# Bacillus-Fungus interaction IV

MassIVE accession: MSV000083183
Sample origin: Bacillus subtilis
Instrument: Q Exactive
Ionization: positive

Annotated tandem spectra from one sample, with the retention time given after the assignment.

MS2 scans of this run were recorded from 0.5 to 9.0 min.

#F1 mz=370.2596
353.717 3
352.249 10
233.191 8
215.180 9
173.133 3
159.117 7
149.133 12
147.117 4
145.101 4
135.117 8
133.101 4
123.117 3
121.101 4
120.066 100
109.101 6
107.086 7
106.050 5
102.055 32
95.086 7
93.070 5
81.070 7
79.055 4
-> Level 3: related to FA 15:1 amide of threonine, with +CO (+27.9949 Da). Likely C20H35NO5, observed as [M+H]+. Treat the relationship as a lead only. Eluted at 3.3 min.
Fragment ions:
- 79.055: C6H7+
- 81.070: C6H9+
- 93.070: C7H9+
- 95.086: C7H11+
- 102.055: C4H8NO2+
- 107.086: C8H11+
- 109.101: C8H13+
- 120.066: C4H10NO3+
- 121.101: C9H13+
- 123.117: C9H15+
- 135.117: C10H15+
- 149.133: C11H17+
- 233.191: C16H25O+ loss of C4H11NO4
- 352.249: C20H34NO4+ loss of H2O

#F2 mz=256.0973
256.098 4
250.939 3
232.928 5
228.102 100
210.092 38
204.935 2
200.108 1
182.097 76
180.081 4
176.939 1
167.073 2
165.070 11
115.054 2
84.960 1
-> Ion C15H14NO3+, likely [M+H]+ of C15H13NO3; structure open. (p = 0.80). Eluted at 3.2 min.
Candidates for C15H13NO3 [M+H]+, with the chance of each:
- O=Cc1ccc2n1C(Cc1ccccc1)C(=O)OC2: 0.31
- something else: 0.69
Fragment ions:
- 165.070: C13H9+ loss of C2H5NO3
- 180.081: C13H10N+ loss of C2H4O3
- 182.097: C13H12N+ loss of C2H2O3
- 210.092: C14H12NO+ loss of CH2O2
- 228.102: C14H14NO2+ loss of CO
- 256.098: C15H14NO3+ (precursor)

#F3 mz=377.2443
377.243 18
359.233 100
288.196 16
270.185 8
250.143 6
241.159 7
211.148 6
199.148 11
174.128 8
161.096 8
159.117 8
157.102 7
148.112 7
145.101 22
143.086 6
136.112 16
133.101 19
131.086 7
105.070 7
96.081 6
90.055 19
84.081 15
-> Ion C21H33N2O4+, likely [M+H]+ of C21H32N2O4; structure open. (p = 0.71). Eluted at 2.8 min.
Fragment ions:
- 84.081: C5H10N+
- 90.055: C3H8NO2+
- 96.081: C6H10N+
- 105.070: C8H9+
- 131.086: C10H11+
- 133.101: C10H13+
- 136.112: C9H14N+
- 143.086: C11H11+
- 145.101: C11H13+
- 148.112: C10H14N+
- 157.102: C12H13+
- 159.117: C12H15+
- 161.096: C11H13O+
- 174.128: C12H16N+
- 199.148: C15H19+ loss of C6H14N2O4
- 211.148: C16H19+ loss of C5H14N2O4
- 241.159: C17H21O+ loss of C4H12N2O3
- 250.143: C14H20NO3+ loss of C7H13NO
- 270.185: C18H24NO+ loss of C3H9NO3
- 288.196: C18H26NO2+ loss of C3H7NO2
- 359.233: C21H31N2O3+ loss of H2O
- 377.243: C21H33N2O4+ (precursor)

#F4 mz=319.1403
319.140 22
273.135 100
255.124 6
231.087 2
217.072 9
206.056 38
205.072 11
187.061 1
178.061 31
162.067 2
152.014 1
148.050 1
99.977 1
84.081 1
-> Ion C15H19N4O4+, likely [M+H]+ of C15H18N4O4; structure open. Likely class: Carboxylic acids and derivatives. (p = 0.97). Eluted at 3.2 min.
Candidates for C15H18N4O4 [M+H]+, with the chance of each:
- CCC(C)C(NC(=O)c1ccc2nc(C)[nH]c(=O)c2n1)C(=O)O (in silico): 0.15
- something else: 0.85
Fragment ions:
- 178.061: C8H8N3O2+ loss of C7H11NO2
- 205.072: C9H9N4O2+ loss of C6H10O2
- 206.056: C9H8N3O3+ loss of C6H11NO
- 217.072: C10H9N4O2+ loss of C5H10O2
- 255.124: C14H15N4O+ loss of CH2O2 + H2O
- 273.135: C14H17N4O2+ loss of CH2O2
- 319.140: C15H19N4O4+ (precursor)

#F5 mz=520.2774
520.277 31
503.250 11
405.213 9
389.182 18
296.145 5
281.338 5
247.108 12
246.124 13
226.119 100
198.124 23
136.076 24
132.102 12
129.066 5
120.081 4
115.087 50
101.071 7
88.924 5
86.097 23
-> Ion C25H38N5O7+, likely [M+H]+ of C25H37N5O7; structure open. Likely class: Polypeptides. (p = 1.00). Eluted at 2.4 min.
Fragment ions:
- 86.097: C5H12N+
- 101.071: C4H9N2O+
- 115.087: C5H11N2O+
- 120.081: C8H10N+
- 129.066: C5H9N2O2+
- 132.102: C6H14NO2+
- 136.076: C8H10NO+
- 198.124: C9H16N3O2+
- 226.119: C10H16N3O3+
- 246.124: C13H16N3O2+
- 247.108: C13H15N2O3+
- 389.182: C19H25N4O5+ loss of C6H13NO2
- 405.213: C20H29N4O5+ loss of C5H9NO2
- 503.250: C25H35N4O7+ loss of NH3
- 520.277: C25H38N5O7+ (precursor)

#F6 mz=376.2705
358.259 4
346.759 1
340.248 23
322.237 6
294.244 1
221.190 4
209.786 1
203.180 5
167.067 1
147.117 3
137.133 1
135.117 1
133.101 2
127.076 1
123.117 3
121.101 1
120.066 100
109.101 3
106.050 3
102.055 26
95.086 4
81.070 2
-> Ion C19H38NO6+, likely [M+H]+ of C19H37NO6; structure open. (p = 0.96). Eluted at 3.1 min.
Fragment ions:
- 102.055: C4H8NO2+
- 120.066: C4H10NO3+
- 203.180: C15H23+ loss of C4H15NO6
- 322.237: C19H32NO3+ loss of 3 H2O
- 340.248: C19H34NO4+ loss of 2 H2O

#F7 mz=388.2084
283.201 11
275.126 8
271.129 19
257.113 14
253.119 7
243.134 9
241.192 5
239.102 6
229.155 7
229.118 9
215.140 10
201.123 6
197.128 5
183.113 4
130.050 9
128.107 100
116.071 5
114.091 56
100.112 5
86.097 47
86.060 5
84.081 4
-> Ion C17H30N3O7+, likely [M+H]+ of C17H29N3O7; structure open. (p = 0.95). Eluted at 2.5 min.
Fragment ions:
- 84.081: C5H10N+
- 86.060: C4H8NO+
- 86.097: C5H12N+
- 100.112: C6H14N+
- 114.091: C6H12NO+
- 116.071: C5H10NO2+
- 128.107: C7H14NO+
- 130.050: C5H8NO3+
- 183.113: C9H15N2O2+
- 197.128: C10H17N2O2+ loss of C7H13NO5
- 201.123: C9H17N2O3+ loss of C8H13NO4
- 215.140: C10H19N2O3+ loss of C7H11NO4
- 229.118: C10H17N2O4+ loss of C7H13NO3
- 229.155: C11H21N2O3+ loss of C6H9NO4
- 239.102: C11H15N2O4+ loss of C6H15NO3
- 241.192: C13H25N2O2+ loss of C4H5NO5
- 243.134: C11H19N2O4+ loss of C6H11NO3
- 253.119: C12H17N2O4+ loss of C5H13NO3
- 257.113: C11H17N2O5+ loss of C6H13NO2
- 271.129: C12H19N2O5+ loss of C5H11NO2
- 283.201: C15H27N2O3+ loss of C2H3NO4

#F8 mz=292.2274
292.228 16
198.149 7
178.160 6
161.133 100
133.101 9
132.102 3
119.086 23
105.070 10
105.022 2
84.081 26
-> Composition C18H30NO2+; not identified further. (p = 0.99). Eluted at 3.4 min.
Fragment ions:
- 84.081: C5H10N+
- 105.070: C8H9+ loss of C10H21NO2
- 119.086: C9H11+ loss of C9H19NO2
- 133.101: C10H13+ loss of C8H17NO2
- 161.133: C12H17+ loss of C6H13NO2
- 178.160: C12H20N+ loss of C6H10O2
- 198.149: C11H20NO2+ loss of C7H10
- 292.228: C18H30NO2+ (precursor)

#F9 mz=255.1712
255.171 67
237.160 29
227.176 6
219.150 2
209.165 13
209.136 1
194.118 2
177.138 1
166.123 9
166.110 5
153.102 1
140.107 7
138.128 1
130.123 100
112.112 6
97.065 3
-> Ion C13H23N2O3+, likely [M+H]+ of C13H22N2O3; structure open. Likely class: Carboxylic acids and derivatives. (p = 0.77). Eluted at 2.3 min.
Fragment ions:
- 112.112: C7H14N+ loss of C6H9NO3
- 130.123: C7H16NO+ loss of C6H7NO2
- 140.107: C8H14NO+ loss of C5H9NO2
- 166.123: C10H16NO+ loss of C3H7NO2
- 209.165: C12H21N2O+ loss of CH2O2
- 227.176: C12H23N2O2+ loss of CO
- 237.160: C13H21N2O2+ loss of H2O
- 255.171: C13H23N2O3+ (precursor)

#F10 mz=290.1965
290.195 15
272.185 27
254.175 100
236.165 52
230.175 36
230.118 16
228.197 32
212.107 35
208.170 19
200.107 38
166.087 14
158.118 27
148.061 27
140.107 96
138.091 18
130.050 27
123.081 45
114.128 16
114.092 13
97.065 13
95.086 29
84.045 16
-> Ion C14H28NO5+, likely [M+H]+ of C14H27NO5; structure open. (p = 0.93). Eluted at 2.5 min.
Fragment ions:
- 84.045: C4H6NO+
- 95.086: C7H11+ loss of C7H17NO5
- 97.065: C6H9O+ loss of C8H19NO4
- 114.092: C6H12NO+ loss of C8H16O4
- 114.128: C7H16N+ loss of C7H12O5
- 123.081: C8H11O+ loss of C6H17NO4
- 130.050: C5H8NO3+ loss of C9H20O2
- 138.091: C8H12NO+ loss of C6H16O4
- 140.107: C8H14NO+ loss of C6H14O4
- 148.061: C5H10NO4+ loss of C9H18O
- 158.118: C8H16NO2+ loss of C6H12O3
- 208.170: C13H22NO+ loss of CH6O4
- 228.197: C13H26NO2+ loss of CH2O3
- 230.175: C12H24NO3+ loss of C2H4O2
- 236.165: C14H22NO2+ loss of 3 H2O
- 254.175: C14H24NO3+ loss of 2 H2O
- 272.185: C14H26NO4+ loss of H2O
- 290.195: C14H28NO5+ (precursor)

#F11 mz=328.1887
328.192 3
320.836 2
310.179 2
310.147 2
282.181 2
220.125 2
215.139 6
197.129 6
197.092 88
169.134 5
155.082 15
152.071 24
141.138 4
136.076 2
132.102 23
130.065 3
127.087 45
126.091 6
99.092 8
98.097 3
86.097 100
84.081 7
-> Ion C15H26N3O5+, likely [M+H]+ of C15H25N3O5; structure open. Likely class: Carboxylic acids and derivatives. (p = 0.96). Eluted at 2.5 min.
Candidates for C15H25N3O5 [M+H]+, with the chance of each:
- CC(C)CC(NC(=O)CC1N=C(O)C(C(C)C)N=C1O)C(=O)O (in silico): 0.13
- something else: 0.87
Fragment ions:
- 84.081: C5H10N+
- 86.097: C5H12N+
- 99.092: C5H11N2+
- 126.091: C7H12NO+
- 127.087: C6H11N2O+
- 132.102: C6H14NO2+ loss of C9H12N2O3
- 152.071: C8H10NO2+ loss of C7H16N2O3
- 155.082: C7H11N2O2+ loss of C8H15NO3
- 169.134: C9H17N2O+ loss of C6H9NO4
- 197.092: C9H13N2O3+ loss of C6H13NO2
- 197.129: C10H17N2O2+ loss of C5H9NO3
- 215.139: C10H19N2O3+ loss of C5H7NO2

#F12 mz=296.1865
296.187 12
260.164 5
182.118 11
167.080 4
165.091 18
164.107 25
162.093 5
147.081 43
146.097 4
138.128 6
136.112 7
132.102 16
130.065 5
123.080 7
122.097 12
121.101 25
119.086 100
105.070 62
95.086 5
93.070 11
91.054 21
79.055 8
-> Composition C16H26NO4+; not identified further. (p = 0.99). Eluted at 3.0 min.
Fragment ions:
- 79.055: C6H7+
- 91.054: C7H7+
- 93.070: C7H9+
- 95.086: C7H11+
- 105.070: C8H9+ loss of C8H17NO4
- 119.086: C9H11+ loss of C7H15NO4
- 121.101: C9H13+ loss of C7H13NO4
- 122.097: C8H12N+ loss of C8H14O4
- 123.080: C8H11O+ loss of C8H15NO3
- 130.065: C9H8N+ loss of C7H18O4
- 132.102: C6H14NO2+ loss of C10H12O2
- 136.112: C9H14N+ loss of C7H12O4
- 138.128: C9H16N+ loss of C7H10O4
- 147.081: C10H11O+ loss of C6H15NO3
- 164.107: C10H14NO+ loss of C6H12O3
- 165.091: C10H13O2+ loss of C6H13NO2
- 182.118: C10H16NO2+ loss of C6H10O2
- 260.164: C16H22NO2+ loss of 2 H2O
- 296.187: C16H26NO4+ (precursor)

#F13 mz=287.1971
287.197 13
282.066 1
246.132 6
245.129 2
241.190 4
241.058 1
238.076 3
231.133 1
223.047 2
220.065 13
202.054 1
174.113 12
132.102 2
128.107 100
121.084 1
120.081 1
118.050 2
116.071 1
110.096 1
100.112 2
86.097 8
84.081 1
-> Ion C14H27N2O4+, likely [M+H]+ of C14H26N2O4; structure open. Likely class: Carboxylic acids and derivatives. (p = 0.96). Eluted at 2.3 min.
Fragment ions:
- 86.097: C5H12N+
- 128.107: C7H14NO+ loss of C7H13NO3
- 174.113: C8H16NO3+ loss of C6H11NO
- 287.197: C14H27N2O4+ (precursor)

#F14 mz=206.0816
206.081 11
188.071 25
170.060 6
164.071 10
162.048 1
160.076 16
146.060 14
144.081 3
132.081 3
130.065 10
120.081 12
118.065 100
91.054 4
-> Formula C11H11NO3, ion [M+H]+. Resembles Indolelactic acid (O=C(O)C(O)Cc1c[nH]c2ccccc12) but not peak for peak; possibly an isomer. Compound class: Indoles and derivatives. Eluted at 2.4 min.
Fragment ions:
- 118.065: C8H8N+ loss of C3H4O3
- 130.065: C9H8N+ loss of C2H4O3
- 132.081: C9H10N+ loss of C2H2O3
- 144.081: C10H10N+ loss of CH2O3
- 146.060: C9H8NO+ loss of C2H4O2
- 160.076: C10H10NO+ loss of CH2O2
- 170.060: C11H8NO+ loss of 2 H2O
- 188.071: C11H10NO2+ loss of H2O
- 206.081: C11H12NO3+ (precursor)

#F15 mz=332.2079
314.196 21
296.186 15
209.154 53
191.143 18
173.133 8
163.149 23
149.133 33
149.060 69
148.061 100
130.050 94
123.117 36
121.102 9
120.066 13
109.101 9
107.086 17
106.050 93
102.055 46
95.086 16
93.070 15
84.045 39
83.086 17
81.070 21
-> Ion C16H30NO6+, likely [M+H]+ of C16H29NO6; structure open. Likely class: Carboxylic acids and derivatives. (p = 0.98). Eluted at 3.8 min.
Candidates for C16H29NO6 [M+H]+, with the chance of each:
- 3-hydroxyundecanoyl glutamic acid, CCCCCCCCC(O)CC(=O)NC(CCC(=O)O)C(=O)O (in silico): 0.12
- something else: 0.88
Fragment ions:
- 81.070: C6H9+
- 83.086: C6H11+
- 84.045: C4H6NO+
- 93.070: C7H9+
- 95.086: C7H11+
- 102.055: C4H8NO2+
- 106.050: C3H8NO3+
- 107.086: C8H11+
- 109.101: C8H13+
- 120.066: C4H10NO3+
- 121.102: C9H13+
- 123.117: C9H15+
- 130.050: C5H8NO3+
- 148.061: C5H10NO4+ loss of C11H20O2
- 149.060: C9H9O2+ loss of C7H21NO4
- 149.133: C11H17+ loss of C5H13NO6
- 163.149: C12H19+ loss of C4H11NO6
- 173.133: C13H17+ loss of C3H13NO6
- 191.143: C13H19O+ loss of C3H11NO5
- 209.154: C13H21O2+ loss of C3H9NO4
- 296.186: C16H26NO4+ loss of 2 H2O
- 314.196: C16H28NO5+ loss of H2O

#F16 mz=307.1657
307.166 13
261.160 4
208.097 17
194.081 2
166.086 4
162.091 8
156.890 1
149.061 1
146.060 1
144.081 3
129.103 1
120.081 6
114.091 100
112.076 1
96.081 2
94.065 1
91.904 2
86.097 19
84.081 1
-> Ion C16H23N2O4+, likely [M+H]+ of C16H22N2O4; structure open. Likely class: Carboxylic acids and derivatives. (p = 0.99). Eluted at 2.3 min.
Candidates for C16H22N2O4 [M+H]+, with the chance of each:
- Acetyl-valyl-phenylalanine, CC(=O)NC(C(=O)NC(Cc1ccccc1)C(=O)O)C(C)C: 0.07
- acetyl-phenylalanylvaline, CC(=O)NC(Cc1ccccc1)C(=O)NC(C(=O)O)C(C)C: 0.06
- something else: 0.87
Fragment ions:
- 86.097: C5H12N+
- 114.091: C6H12NO+ loss of C10H11NO3
- 120.081: C8H10N+ loss of C8H13NO4
- 162.091: C10H12NO+ loss of C6H11NO3
- 166.086: C9H12NO2+ loss of C7H11NO2
- 208.097: C11H14NO3+ loss of C5H9NO
- 261.160: C15H21N2O2+ loss of CH2O2
- 307.166: C16H23N2O4+ (precursor)

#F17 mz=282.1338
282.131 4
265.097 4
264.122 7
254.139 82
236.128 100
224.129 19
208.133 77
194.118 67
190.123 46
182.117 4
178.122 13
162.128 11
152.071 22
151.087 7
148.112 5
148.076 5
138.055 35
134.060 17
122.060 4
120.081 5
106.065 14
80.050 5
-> Ion C14H20NO5+, likely [M+H]+ of C14H19NO5; structure open. Likely class: Carboxylic acids and derivatives. (p = 0.97). Eluted at 2.3 min.
Fragment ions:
- 80.050: C5H6N+
- 106.065: C7H8N+ loss of C7H12O5
- 120.081: C8H10N+ loss of C6H10O5
- 122.060: C7H8NO+ loss of C7H12O4
- 134.060: C8H8NO+ loss of C6H12O4
- 138.055: C7H8NO2+ loss of C7H12O3
- 148.076: C9H10NO+ loss of C5H10O4
- 148.112: C10H14N+ loss of C4H6O5
- 152.071: C8H10NO2+ loss of C6H10O3
- 162.128: C11H16N+ loss of C3H4O5
- 178.122: C11H16NO+ loss of C3H4O4
- 190.123: C12H16NO+ loss of C2H4O4
- 194.118: C11H16NO2+ loss of C3H4O3
- 208.133: C12H18NO2+ loss of C2H2O3
- 224.129: C12H18NO3+ loss of C2H2O2
- 236.128: C13H18NO3+ loss of CH2O2
- 254.139: C13H20NO4+ loss of CO
- 264.122: C14H18NO4+ loss of H2O
- 282.131: C14H20NO5+ (precursor)

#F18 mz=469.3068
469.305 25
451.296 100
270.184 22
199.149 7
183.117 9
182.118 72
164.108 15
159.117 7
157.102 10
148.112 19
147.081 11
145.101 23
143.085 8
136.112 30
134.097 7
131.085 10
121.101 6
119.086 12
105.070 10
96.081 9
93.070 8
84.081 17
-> Composition C28H41N2O4+; not identified further. (p = 0.99). Eluted at 3.5 min.
Fragment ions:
- 84.081: C5H10N+
- 93.070: C7H9+
- 96.081: C6H10N+
- 105.070: C8H9+
- 119.086: C9H11+
- 121.101: C9H13+
- 131.085: C10H11+
- 134.097: C9H12N+
- 136.112: C9H14N+
- 143.085: C11H11+
- 145.101: C11H13+
- 147.081: C10H11O+
- 148.112: C10H14N+
- 157.102: C12H13+
- 159.117: C12H15+
- 164.108: C10H14NO+
- 182.118: C10H16NO2+
- 183.117: C14H15+
- 199.149: C15H19+
- 451.296: C28H39N2O3+ loss of H2O
- 469.305: C28H41N2O4+ (precursor)

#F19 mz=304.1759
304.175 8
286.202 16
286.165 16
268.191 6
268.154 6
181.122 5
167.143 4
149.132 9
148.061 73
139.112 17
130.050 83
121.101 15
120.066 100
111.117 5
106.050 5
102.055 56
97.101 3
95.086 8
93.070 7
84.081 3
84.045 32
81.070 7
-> Ion C14H26NO6+, likely [M+H]+ of C14H25NO6; structure open. Likely class: Carboxylic acids and derivatives. (p = 0.98). Eluted at 2.9 min.
Fragment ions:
- 81.070: C6H9+
- 84.045: C4H6NO+
- 93.070: C7H9+
- 95.086: C7H11+
- 102.055: C4H8NO2+
- 106.050: C3H8NO3+ loss of C11H18O3
- 111.117: C8H15+ loss of C6H11NO6
- 120.066: C4H10NO3+ loss of C10H16O3
- 121.101: C9H13+ loss of C5H13NO6
- 130.050: C5H8NO3+ loss of C9H18O3
- 139.112: C9H15O+ loss of C5H11NO5
- 148.061: C5H10NO4+ loss of C9H16O2
- 149.132: C11H17+ loss of C3H9NO6
- 181.122: C11H17O2+ loss of C3H9NO4
- 268.154: C14H22NO4+ loss of 2 H2O
- 286.165: C14H24NO5+ loss of H2O
- 304.175: C14H26NO6+ (precursor)

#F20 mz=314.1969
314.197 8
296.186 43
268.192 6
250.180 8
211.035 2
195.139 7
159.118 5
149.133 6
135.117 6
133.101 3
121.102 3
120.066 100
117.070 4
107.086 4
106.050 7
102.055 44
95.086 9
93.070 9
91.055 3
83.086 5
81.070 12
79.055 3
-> Level 3: related to FA 11:1 amide of threonine, with +CO (+27.9949 Da). Likely C16H27NO5, observed as [M+H]+. Treat the relationship as a lead only. Eluted at 3.3 min.
Fragment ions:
- 79.055: C6H7+
- 81.070: C6H9+
- 83.086: C6H11+
- 91.055: C7H7+
- 93.070: C7H9+
- 95.086: C7H11+
- 102.055: C4H8NO2+
- 107.086: C8H11+
- 120.066: C4H10NO3+ loss of C12H18O2
- 121.102: C9H13+ loss of C7H15NO5
- 149.133: C11H17+ loss of C5H11NO5
- 195.139: C12H19O2+ loss of C4H9NO3
- 250.180: C15H24NO2+ loss of CH2O2 + H2O
- 268.192: C15H26NO3+ loss of CH2O2
- 296.186: C16H26NO4+ loss of H2O
- 314.197: C16H28NO5+ (precursor)

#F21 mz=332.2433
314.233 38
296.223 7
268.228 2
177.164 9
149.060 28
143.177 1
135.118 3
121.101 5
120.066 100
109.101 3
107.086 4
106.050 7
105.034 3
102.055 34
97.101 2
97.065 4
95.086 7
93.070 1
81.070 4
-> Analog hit: FA 13:1 amide of threonine | [M+H]+ | delta +18.0106 | +H2O. That gives C17H34NO5+. Probably water added: a hydrated form, or a less dehydrated ion of the same compound; the site is not known. The formula is firmer than the structure. Eluted at 4.0 min.
Fragment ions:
- 81.070: C6H9+
- 93.070: C7H9+
- 95.086: C7H11+
- 97.065: C6H9O+
- 97.101: C7H13+
- 102.055: C4H8NO2+
- 107.086: C8H11+
- 109.101: C8H13+
- 120.066: C4H10NO3+
- 121.101: C9H13+
- 135.118: C10H15+ loss of C7H19NO5
- 177.164: C13H21+ loss of C4H13NO5
- 268.228: C16H30NO2+ loss of CH2O2 + H2O
- 296.223: C17H30NO3+ loss of 2 H2O
- 314.233: C17H32NO4+ loss of H2O

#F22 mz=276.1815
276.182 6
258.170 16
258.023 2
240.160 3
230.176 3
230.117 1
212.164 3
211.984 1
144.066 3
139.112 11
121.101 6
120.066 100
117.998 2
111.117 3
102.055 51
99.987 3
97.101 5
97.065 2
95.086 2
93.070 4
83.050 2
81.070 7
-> Ion C13H26NO5+, likely [M+H]+ of C13H25NO5; structure open. Likely class: Carboxylic acids and derivatives. (p = 0.99). Eluted at 2.9 min.
Fragment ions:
- 81.070: C6H9+ loss of C7H17NO5
- 97.101: C7H13+ loss of C6H13NO5
- 102.055: C4H8NO2+ loss of C9H18O3
- 120.066: C4H10NO3+ loss of C9H16O2
- 121.101: C9H13+ loss of C4H13NO5
- 139.112: C9H15O+ loss of C4H11NO4
- 258.170: C13H24NO4+ loss of H2O
- 276.182: C13H26NO5+ (precursor)

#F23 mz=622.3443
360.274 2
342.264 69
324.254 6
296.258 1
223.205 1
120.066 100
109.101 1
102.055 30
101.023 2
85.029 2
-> Ion C29H52NO13+, likely [M+H]+ of C29H51NO13; structure open. (p = 0.95). Eluted at 3.7 min.
Fragment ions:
- 102.055: C4H8NO2+
- 120.066: C4H10NO3+
- 324.254: C19H34NO3+
- 342.264: C19H36NO4+
